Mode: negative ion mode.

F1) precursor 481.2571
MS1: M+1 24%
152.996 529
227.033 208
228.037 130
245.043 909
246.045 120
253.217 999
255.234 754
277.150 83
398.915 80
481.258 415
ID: Peaks explained: 255.234 C16H31O2-, 253.217 C16H29O2-, 245.043 C6H14O8P-, 227.033 C6H12O7P-, 152.996 C3H6O5P-. Fragments are those of a lysophosphatidylglycerol. Mass fits LPG 16:1, C22H43O9P, as [M-H]-. RT 423 s.

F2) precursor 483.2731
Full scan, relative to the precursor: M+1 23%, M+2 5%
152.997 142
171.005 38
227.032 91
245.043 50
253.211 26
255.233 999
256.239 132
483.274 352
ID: Main product ions: 255.233 C16H31O2-, 152.997 C3H6O5P-. Fragments are those of a lysophosphatidylglycerol. Mass fits LPG 16:0, C22H45O9P, as [M-H]-. Branching and the place of the chain on the backbone are not determined. RT 430 s.

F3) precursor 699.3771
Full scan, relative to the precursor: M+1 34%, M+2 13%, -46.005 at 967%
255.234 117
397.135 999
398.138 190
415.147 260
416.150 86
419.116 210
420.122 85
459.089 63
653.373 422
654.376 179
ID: Fragments: 653.373 C42H48F3N2O-, 397.135 C25H18FN2O2-. Precursor ion composition C43H50F3N2O3-; no structure assigned. RT 451 s.

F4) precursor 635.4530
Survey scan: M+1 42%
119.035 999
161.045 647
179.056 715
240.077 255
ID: Fragment formulas: 179.056 C6H11O6-, 119.035 C4H7O4-. [M+CH3COO]- of C35H60O6: Daucosterol, CCC(CCC(C)C1CCC2C3CC=C4CC(OC5OC(CO)C(O)C(O)C5O)CCC4(C)C3CCC12C)C(C)C, or an isomer much like it. Class: Steroids and steroid derivatives. RT 650 s.
Chance of each structure for C35H60O6 [M+CH3COO]-: Daucosterol, CCC(CCC(C)C1CCC2C3CC=C4CC(OC5OC(CO)C(O)C(O)C5O)CCC4(C)C3CCC12C)C(C)C: 0.43 | CCC(CCC(C)C1CCC2C3CC=C4CC(OC5OC(CO)C(O)C(O)C5O)CCC4(C)C3CC(C)C12)C(C)C: 0.05 | CCC(CCC(C)C1CCC2C1CCC1C3(C)CCC(OC4OC(CO)C(O)C(O)C4O)CC3=CCC21C)C(C)C: 0.04 | none of these: 0.48

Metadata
Organism or sample type: Asparagopsis taxiformis
MS platform: Bruker timsTOF
Sample metadata: material: gametophyte thalli; sampling year: 2022; time: Fall; month: 10; temp: 26
Study: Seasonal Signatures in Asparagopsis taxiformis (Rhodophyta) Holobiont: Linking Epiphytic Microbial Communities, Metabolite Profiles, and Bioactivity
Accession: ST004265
